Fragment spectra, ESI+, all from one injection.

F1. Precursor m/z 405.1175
85.0284 [4] [C4H5O2+]
105.0334 [14] [C7H5O+]
133.1011 [16] [C10H13+]
147.1167 [3]
151.0389 [32] [C8H7O3+]
229.0859 [100] [C14H13O3+]
230.0892 [7]
Assignment: Likely formula C20H20O9 ([M+H]+, ion C20H21O9+). It comes off at 222 s.
Possible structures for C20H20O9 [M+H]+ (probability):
COc1ccc(C(=O)c2ccccc2)c(OC2OC(C(=O)O)C(O)C(O)C2O)c1 (in silico): 20%
something else: 80%

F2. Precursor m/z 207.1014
55.0183 [4]
67.0545 [4] [C5H7+]
83.0492 [4] [C5H7O+]
91.0542 [10] [C7H7+]
95.0492 [4] [C6H7O+]
105.0698 [10] [C8H9+]
107.0491 [11] [C7H7O+]
117.0699 [5] [C9H9+ loss of C3H6O3]
119.0855 [13] [C9H11+ loss of C3H4O3]
128.0617 [3]
129.0699 [8] [C10H9+ loss of C2H6O3]
133.1011 [9] [C10H13+ loss of C2H2O3]
143.0855 [14] [C11H11+ loss of CH2O2 + H2O]
145.0647 [5] [C10H9O+ loss of C2H6O2]
147.0804 [100] [C10H11O+ loss of C2H4O2]
148.0837 [3]
161.0961 [67] [C11H13O+ loss of CH2O2]
171.0804 [10] [C12H11O+ loss of 2 H2O]
189.0909 [63] [C12H13O2+ loss of H2O]
207.1012 [40] [precursor]
Assignment: The ion is C12H15O3+. It comes off at 222 s.

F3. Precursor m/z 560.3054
81.0700 [5] [C6H9+]
85.0284 [12] [C4H5O2+]
95.0856 [5] [C7H11+]
105.0699 [4]
113.0231 [4]
131.0701 [4]
141.0182 [33] [C6H5O4+]
147.1170 [3]
149.1323 [6] [C11H17+]
159.0284 [10] [C6H7O5+]
161.0964 [6] [C11H13O+]
180.1016 [5] [C10H14NO2+]
231.1379 [5] [C15H19O2+]
253.1952 [15] [C19H25+]
269.1899 [5] [C19H25O+]
271.2050 [49] [C19H27O+]
272.2082 [5]
283.2053 [7] [C20H27O+]
295.2052 [9] [C21H27O+]
313.2154 [25]
330.2141 [4]
331.2263 [100] [C21H31O3+]
332.2296 [9]
348.2263 [7]
349.2367 [14] [C21H33O4+]
384.2735 [3]
489.2474 [4] [C27H37O8+ loss of H9NO3]
Assignment: Likely formula C27H42O11 ([M+NH4]+, ion C27H46NO11+). Class: Steroids and steroid derivatives. It comes off at 222 s.
Possible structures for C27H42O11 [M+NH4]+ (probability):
Cortolone-3-glucuronide, CC12CC(OC3OC(C(=O)O)C(O)C(O)C3O)CCC1CCC1C2C(=O)CC2(C)C1CCC2(O)C(O)CO: 44%
CC12CCC(OC3OC(C(=O)O)C(O)C(O)C3O)CC1CCC1C2C(=O)CC2(C)C1CCC2(O)C(O)CO: 18%
something else: 38%

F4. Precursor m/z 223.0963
93.0699 [3]
95.0490 [5] [C6H7O+]
105.0698 [4] [C8H9+]
117.0698 [3]
121.0647 [86] [C8H9O+]
122.0681 [3]
133.0647 [9] [C9H9O+ loss of C3H6O3]
135.0803 [8] [C9H11O+ loss of C3H4O3]
149.0960 [4] [C10H13O+ loss of C2H2O3]
161.0597 [10] [C10H9O2+ loss of C2H6O2]
163.0754 [28] [C10H11O2+ loss of C2H4O2]
177.0910 [18] [C11H13O2+ loss of CH2O2]
179.0702 [21] [C10H11O3+ loss of C2H4O]
181.0859 [100] [C10H13O3+ loss of C2H2O]
182.0894 [5]
205.0859 [3]
223.0964 [6] [precursor]
Assignment: The ion is C12H15O4+. It comes off at 222 s.

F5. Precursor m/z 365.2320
81.0700 [14] [C6H9+]
93.0700 [13] [C7H9+]
95.0855 [15] [C7H11+]
107.0855 [12] [C8H11+]
121.0647 [15] [C8H9O+]
121.1009 [12] [C9H13+]
135.0803 [16] [C9H11O+]
135.1165 [11] [C10H15+]
147.0804 [10] [C10H11O+]
147.1167 [14] [C11H15+]
149.1326 [26] [C11H17+]
159.1168 [10] [C12H15+]
161.0964 [12] [C11H13O+]
175.1118 [13] [C12H15O+]
189.0893 [12]
225.1638 [25]
243.1740 [25] [C17H23O+]
251.1793 [10] [C19H23+]
269.1895 [26] [C19H25O+ loss of C2H8O4]
281.1899 [13] [C20H25O+ loss of CH8O4]
283.2046 [13] [C20H27O+ loss of CH6O4]
293.1888 [16] [C21H25O+ loss of H8O4]
299.2002 [30] [C20H27O2+ loss of CH6O3]
311.1997 [47] [C21H27O2+ loss of 3 H2O]
317.2112 [23] [C20H29O3+ loss of CH4O2]
329.2109 [100] [C21H29O3+ loss of 2 H2O]
330.2148 [11]
347.2219 [84] [C21H31O4+ loss of H2O]
Assignment: The ion is C21H33O5+. Class: Steroids and steroid derivatives. It comes off at 223 s.

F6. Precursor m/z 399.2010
57.0703 [12] [C4H9+]
67.0545 [21] [C5H7+]
71.0858 [58] [C5H11+]
79.0544 [19] [C6H7+]
81.0700 [27] [C6H9+]
85.0284 [12] [C4H5O2+]
85.1013 [48] [C6H13+]
93.0698 [35] [C7H9+]
95.0855 [35] [C7H11+]
99.0804 [66] [C6H11O+]
105.0700 [11] [C8H9+]
107.0855 [32] [C8H11+]
109.1013 [19] [C8H13+]
113.0960 [62] [C7H13O+]
114.0660 [16]
121.1011 [32] [C9H13+]
131.0854 [16] [C10H11+]
135.0802 [23] [C9H11O+]
139.1116 [56] [C9H15O+]
141.0183 [13] [C6H5O4+]
145.1012 [12] [C11H13+]
149.0961 [25] [C10H13O+]
163.1481 [28] [C12H19+]
177.1640 [14] [C13H21+]
187.1483 [29] [C14H19+]
195.1741 [11] [C13H23O+]
205.1586 [68] [C14H21O+]
223.1692 [100] [C14H23O2+]
Assignment: The ion is C20H31O8+. It comes off at 225 s.

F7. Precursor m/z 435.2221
67.0545 [6] [C5H7+]
71.0858 [22] [C5H11+]
79.0544 [6] [C6H7+]
81.0700 [9] [C6H9+]
85.1012 [24] [C6H13+]
93.0699 [11] [C7H9+]
95.0855 [16] [C7H11+]
99.0804 [32] [C6H11O+]
107.0855 [11] [C8H11+]
109.1013 [9] [C8H13+]
113.0960 [44] [C7H13O+]
121.1011 [15] [C9H13+]
123.0804 [5] [C8H11O+]
131.0853 [6] [C10H11+]
135.0805 [8] [C9H11O+]
139.1117 [39] [C9H15O+]
141.0181 [13] [C6H5O4+]
145.1012 [4] [C11H13+]
149.0961 [9] [C10H13O+]
153.0911 [5] [C9H13O2+]
163.1482 [12] [C12H19+]
177.1638 [9] [C13H21+]
187.1481 [16] [C14H19+]
195.1742 [7] [C13H23O+]
205.1587 [36] [C14H21O+]
223.1693 [100] [C14H23O2+]
224.1729 [6]
241.1797 [11] [C14H25O3+]
Assignment: Likely formula C20H34O10 ([M+H]+, ion C20H35O10+). Class: Fatty Acyls. It comes off at 225 s.

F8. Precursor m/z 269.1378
69.0337 [12] [C4H5O+]
79.0543 [16] [C6H7+]
81.0700 [17] [C6H9+]
83.0493 [12] [C5H7O+]
91.0542 [21] [C7H7+]
93.0698 [14] [C7H9+]
95.0491 [11] [C6H7O+]
95.0855 [12] [C7H11+]
105.0699 [19] [C8H9+]
107.0491 [27] [C7H7O+]
107.0856 [12] [C8H11+]
111.0440 [41] [C6H7O2+]
121.0646 [17] [C8H9O+]
123.0805 [15] [C8H11O+]
129.0545 [100] [C6H9O3+]
131.0855 [23] [C10H11+]
133.0647 [31] [C9H9O+]
145.1012 [32] [C11H13+]
147.0804 [11] [C10H11O+]
169.1012 [19] [C13H13+]
173.0959 [27] [C12H13O+ loss of C2H8O4]
187.1117 [26] [C13H15O+ loss of CH6O4]
191.1066 [47] [C12H15O2+ loss of C2H6O3]
205.1221 [14] [C13H17O2+ loss of CH2O2 + H2O]
215.1069 [28] [C14H15O2+ loss of 3 H2O]
223.1333 [11] [C13H19O3+ loss of CH2O2]
233.1172 [41] [C14H17O3+ loss of 2 H2O]
251.1276 [24] [C14H19O4+ loss of H2O]
Assignment: Likely formula C14H20O5 ([M+H]+, ion C14H21O5+). It comes off at 226 s.

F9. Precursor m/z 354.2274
60.0812 [19] [C3H10N+]
67.0546 [10] [C5H7+]
69.0339 [6] [C4H5O+]
71.0494 [27] [C4H7O+]
79.0544 [8] [C6H7+]
81.0700 [31] [C6H9+]
85.0285 [44] [C4H5O2+]
91.0542 [21] [C7H7+]
93.0699 [9] [C7H9+]
95.0856 [4] [C7H11+]
105.0699 [15] [C8H9+]
107.0855 [14] [C8H11+]
109.0646 [3] [C7H9O+]
109.1012 [5] [C8H13+]
111.0438 [4] [C6H7O2+]
123.1164 [4] [C9H15+]
129.0546 [7] [C6H9O3+]
133.1012 [28] [C10H13+]
144.1019 [7] [C7H14NO2+]
147.1169 [4] [C11H15+]
151.1118 [21] [C10H15O+]
213.0757 [23] [C10H13O5+]
227.0954 [8]
245.1064 [6]
271.0851 [8]
274.1443 [4] [C16H20NO3+ loss of C3H12O2]
289.0951 [2]
354.2277 [100] [precursor]
Assignment: Lipid: CAR 12:3;O (C19H31NO5, [M+H]+). It comes off at 226 s.

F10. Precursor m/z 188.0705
128.0492 [3]
145.0513 [3]
146.0600 [100] [C9H8NO+ loss of C2H2O]
147.0641 [4]
174.0550 [47] [C10H8NO2+ loss of CH2]
188.0706 [36] [precursor]
Assignment: The ion is C11H10NO2+. It comes off at 226 s.

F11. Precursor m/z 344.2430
60.0812 [17] [C3H10N+]
69.0701 [7] [C5H9+]
81.0700 [9] [C6H9+]
85.0285 [100] [C4H5O2+]
95.0854 [4] [C7H11+]
121.1011 [3]
123.1168 [25] [C9H15+]
141.1271 [3]
144.1020 [7] [C7H14NO2+]
145.0495 [9] [C6H9O4+]
147.1168 [6] [C11H15+]
155.1429 [41] [C10H19O+]
157.0496 [9] [C7H9O4+]
165.1274 [4] [C11H17O+]
183.1380 [32] [C11H19O2+]
285.1691 [6] [C15H25O5+ loss of C3H9N]
344.2433 [99] [precursor]
Assignment: CAR 11:1;O, C18H33NO5, [M+H]+; acylcarnitine by its class-specific fragments. It comes off at 227 s.

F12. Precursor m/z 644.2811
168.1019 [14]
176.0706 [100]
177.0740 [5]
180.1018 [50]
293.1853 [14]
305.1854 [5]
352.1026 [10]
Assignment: No confident match or formula. It comes off at 227 s.

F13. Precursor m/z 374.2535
57.0703 [25] [C4H9+]
60.0812 [12] [C3H10N+]
81.0701 [18] [C6H9+]
85.0285 [73] [C4H5O2+]
93.0699 [10] [C7H9+]
95.0855 [12] [C7H11+]
107.0856 [9] [C8H11+]
109.1014 [8] [C8H13+]
119.0856 [4] [C9H11+]
123.1168 [10] [C9H15+]
125.0596 [18] [C7H9O2+]
133.1014 [4] [C10H13+]
135.1167 [28] [C10H15+]
141.0181 [39] [C6H5O4+]
144.1014 [4] [C7H14NO2+]
149.0598 [17] [C9H9O2+]
149.1321 [12] [C11H17+]
153.1275 [4] [C10H17O+]
159.1165 [4] [C12H15+]
161.1328 [6] [C12H17+]
167.1435 [6] [C11H19O+]
171.1253 [7]
177.1275 [9] [C12H17O+]
181.1229 [9] [C11H17O2+]
195.1380 [10] [C12H19O2+]
202.1076 [4] [C9H16NO4+]
297.1691 [13] [C16H25O5+ loss of C3H11NO]
374.2542 [100] [precursor]
Assignment: acylcarnitine; CAR 12:1;O2; C19H35NO6; [M+H]+. It comes off at 228 s.

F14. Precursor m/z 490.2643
60.0812 [3]
69.0702 [5] [C5H9+]
84.0445 [3]
85.0285 [100] [C4H5O2+]
135.1166 [4] [C10H15+]
153.1274 [11] [C10H17O+]
157.0494 [6] [C7H9O4+]
171.1379 [3]
255.1590 [23] [C14H23O4+]
314.2317 [65] [C17H32NO4+]
315.2353 [5]
490.2646 [25] [precursor]
Assignment: The ion is C23H40NO10+. Class: Fatty Acyls. It comes off at 228 s.

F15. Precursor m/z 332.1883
67.0545 [12] [C5H7+]
79.0543 [11] [C6H7+]
81.0700 [41] [C6H9+]
85.0285 [12] [C4H5O2+]
91.0542 [10] [C7H7+]
93.0699 [21] [C7H9+]
95.0855 [40] [C7H11+]
107.0491 [11] [C7H7O+]
107.0855 [14] [C8H11+]
109.1011 [11] [C8H13+]
117.0698 [10] [C9H9+]
121.0647 [25] [C8H9O+]
131.0854 [17] [C10H11+]
135.0803 [22] [C9H11O+]
149.1325 [35] [C11H17+]
159.1169 [21] [C12H15+]
173.1325 [77] [C13H17+]
177.1273 [11] [C12H17O+]
183.1167 [17] [C14H15+]
191.1429 [41] [C13H19O+]
195.1380 [9] [C12H19O2+]
201.1272 [53] [C14H17O+]
209.1536 [32] [C13H21O2+]
219.1380 [100] [C14H19O2+]
237.1484 [70] [C14H21O3+ loss of C2H9NOS]
255.1588 [90] [C14H23O4+ loss of C2H7NS]
315.1616 [36] [C16H27O4S+ loss of NH3]
332.1885 [17] [precursor]
Assignment: The ion is C16H30NO4S+. It comes off at 229 s.

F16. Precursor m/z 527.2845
61.0400 [22]
81.0700 [10] [C6H9+]
85.0284 [12] [C4H5O2+]
95.0129 [9] [C5H3O2+]
95.0855 [7] [C7H11+]
107.0854 [12] [C8H11+]
109.1010 [10] [C8H13+]
121.1012 [11] [C9H13+]
133.1013 [14] [C10H13+]
135.1167 [11] [C10H15+]
141.0181 [57] [C6H5O4+]
145.1011 [10] [C11H13+]
147.1169 [14] [C11H15+]
149.1324 [9] [C11H17+]
159.1167 [14] [C12H15+]
161.1325 [11] [C12H17+]
255.2106 [47] [C19H27+]
273.2209 [37] [C19H29O+]
279.2101 [20] [C21H27+]
291.2317 [9] [C19H31O2+]
297.2204 [41] [C21H29O+]
298.2236 [8]
315.2314 [49] [C21H31O2+]
332.2218 [8]
333.2423 [73] [C21H33O3+]
351.2140 [13]
351.2527 [100] [C21H35O4+]
352.2563 [12]
Assignment: Likely formula C27H42O10 ([M+H]+, ion C27H43O10+). Class: Steroids and steroid derivatives. It comes off at 229 s.

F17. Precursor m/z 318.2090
61.0402 [10]
67.0546 [23] [C5H7+]
69.0703 [9] [C5H9+]
79.0545 [13] [C6H7+]
81.0700 [49] [C6H9+]
93.0698 [28] [C7H9+]
95.0855 [48] [C7H11+]
105.0700 [12] [C8H9+]
107.0854 [30] [C8H11+]
109.1012 [21] [C8H13+]
119.0857 [15] [C9H11+]
121.1012 [30] [C9H13+]
123.0805 [11] [C8H11O+]
123.1167 [21] [C9H15+]
130.0495 [11]
131.0855 [13] [C10H11+]
135.1170 [13] [C10H15+]
145.1011 [18] [C11H13+]
149.0962 [11] [C10H13O+]
161.1330 [23] [C12H17+]
163.1482 [100] [C12H19+]
187.1483 [37] [C14H19+]
205.1590 [28] [C14H21O+]
222.1575 [9]
223.1715 [11]
283.1718 [17] [C16H27O2S+ loss of H2O + NH3]
301.1828 [44] [C16H29O3S+ loss of NH3]
318.2095 [14] [precursor]
Assignment: Likely formula C16H28O3S ([M+NH4]+, ion C16H32NO3S+). It comes off at 230 s.

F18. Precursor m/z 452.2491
61.0401 [10]
71.0858 [10] [C5H11+]
81.0700 [11] [C6H9+]
84.0809 [35]
85.1014 [17] [C6H13+]
93.0698 [14] [C7H9+]
95.0855 [27] [C7H11+]
97.1012 [10] [C7H13+]
99.0805 [26] [C6H11O+]
107.0854 [13] [C8H11+]
109.1013 [15] [C8H13+]
113.0961 [35] [C7H13O+]
121.1011 [18] [C9H13+]
123.0805 [9] [C8H11O+]
139.1117 [26] [C9H15O+]
141.0176 [15] [C6H5O4+]
149.0960 [12] [C10H13O+]
161.1329 [19] [C12H17+]
162.1357 [9]
163.1481 [13] [C12H19+]
177.1635 [12] [C13H21+]
179.1432 [11] [C12H19O+]
187.1477 [16] [C14H19+]
205.1590 [28] [C14H21O+]
223.1694 [100] [C14H23O2+]
241.1801 [30] [C14H25O3+]
275.1720 [11]
276.1590 [33]
Assignment: The ion is C20H38NO10+. It comes off at 230 s.

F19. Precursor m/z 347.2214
81.0700 [11] [C6H9+]
85.0284 [5] [C4H5O2+]
93.0699 [11] [C7H9+]
95.0855 [9] [C7H11+]
107.0855 [8] [C8H11+]
121.0649 [6] [C8H9O+]
121.1009 [6] [C9H13+]
135.0804 [7] [C9H11O+]
135.1169 [8] [C10H15+]
139.0752 [5] [C8H11O2+]
147.1170 [11] [C11H15+]
149.1326 [39] [C11H17+]
159.1170 [6] [C12H15+]
161.0961 [6] [C11H13O+]
175.1118 [7] [C12H15O+]
225.1640 [10] [C17H21+]
243.1744 [13] [C17H23O+]
251.1791 [6] [C19H23+ loss of C2H8O4]
253.1942 [5] [C19H25+ loss of C2H6O4]
269.1900 [10] [C19H25O+ loss of C2H6O3]
271.2051 [5] [C19H27O+ loss of C2H4O3]
283.2050 [5] [C20H27O+ loss of CH2O2 + H2O]
287.1992 [5] [C19H27O2+ loss of C2H4O2]
293.1900 [7] [C21H25O+ loss of 3 H2O]
299.1999 [8] [C20H27O2+ loss of CH4O2]
311.1999 [20] [C21H27O2+ loss of 2 H2O]
329.2111 [39] [C21H29O3+ loss of H2O]
347.2219 [100] [precursor]
Assignment: The ion is C21H31O4+. Class: Steroids and steroid derivatives. It comes off at 231 s.

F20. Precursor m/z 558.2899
85.0285 [9] [C4H5O2+]
113.0232 [4]
131.0343 [5] [C5H7O4+]
141.0181 [11] [C6H5O4+]
147.1164 [4]
149.1327 [12] [C11H17+]
159.0286 [5] [C6H7O5+]
175.1118 [3]
182.0495 [14]
194.0495 [8]
225.1626 [4] [C17H21+]
243.1747 [6] [C17H23O+]
250.1122 [23]
253.1948 [4] [C19H25+]
269.1898 [14] [C19H25O+]
271.2051 [7] [C19H27O+]
283.2053 [5] [C20H27O+]
287.1996 [4]
293.1891 [5] [C21H25O+]
299.2002 [11] [C20H27O2+]
311.1996 [21]
312.2032 [3]
317.2109 [11] [C20H29O3+]
329.2108 [70] [C21H29O3+]
330.2138 [9]
347.2219 [100] [C21H31O4+]
348.2257 [11]
365.2321 [27] [C21H33O5+]
Assignment: Likely formula C27H40O11 ([M+NH4]+, ion C27H44NO11+). Class: Steroids and steroid derivatives. It comes off at 231 s.
Possible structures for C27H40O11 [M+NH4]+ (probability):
CC12CCC(OC3OC(C(=O)O)C(O)C(O)C3O)CC1CCC1C2C(=O)CC2(C)C1CCC2(O)C(=O)CO: 30%
CC12CCC(O)CC1CCC1C2C(=O)CC2(C)C1CCC2(O)C(=O)COC1OC(C(=O)O)C(O)C(O)C1O: 19%
something else: 51%

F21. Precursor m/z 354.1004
84.0808 [6] [C5H10N+]
86.0965 [18] [C5H12N+]
112.0757 [8] [C6H10NO+]
123.0440 [8] [C7H7O2+]
147.0440 [6] [C9H7O2+]
152.1070 [8] [C9H14NO+]
161.0597 [9] [C10H9O2+]
171.0440 [5] [C11H7O2+]
189.0546 [77] [C11H9O3+]
190.0580 [4]
269.0110 [4]
274.1434 [100] [C16H20NO3+ loss of SO3]
275.1466 [8]
354.1006 [35] [precursor]
Assignment: Likely formula C16H19NO6S ([M+H]+, ion C16H20NO6S+). It comes off at 231 s.
Possible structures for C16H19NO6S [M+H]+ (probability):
O=C(C=CC=Cc1ccc(O)c(OS(=O)(=O)O)c1)N1CCCCC1 (in silico): 8%
O=C(C=CC=Cc1ccc(OS(=O)(=O)O)c(O)c1)N1CCCCC1 (in silico): 7%
something else: 85%

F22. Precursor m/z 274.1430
69.0702 [6] [C5H9+]
84.0809 [5] [C5H10N+]
86.0965 [20] [C5H12N+]
112.0757 [9] [C6H10NO+]
115.0541 [4]
123.0440 [14] [C7H7O2+]
133.0647 [6] [C9H9O+]
143.0491 [3]
147.0440 [9] [C9H7O2+]
151.0994 [3]
152.1070 [9] [C9H14NO+]
161.0597 [13] [C10H9O2+]
171.0439 [8] [C11H7O2+]
189.0546 [100] [C11H9O3+ loss of C5H11N]
190.0581 [5]
238.2162 [4]
256.2269 [5]
274.1434 [89] [precursor]
Assignment: The ion is C16H20NO3+. Class: Piperidines. It comes off at 231 s.

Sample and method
Source: Homo sapiens
MS platform: Q Exactive
Preparation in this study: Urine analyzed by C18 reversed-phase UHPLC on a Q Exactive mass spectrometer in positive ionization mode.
Material: urine
Method: C18 RP-UHPLC positive mode, Q Exactive
Clinical group: healthy
Data set: SEED Grants - - Urine
Keywords: GNPS, Urine, SEED Grants, Metabolomics
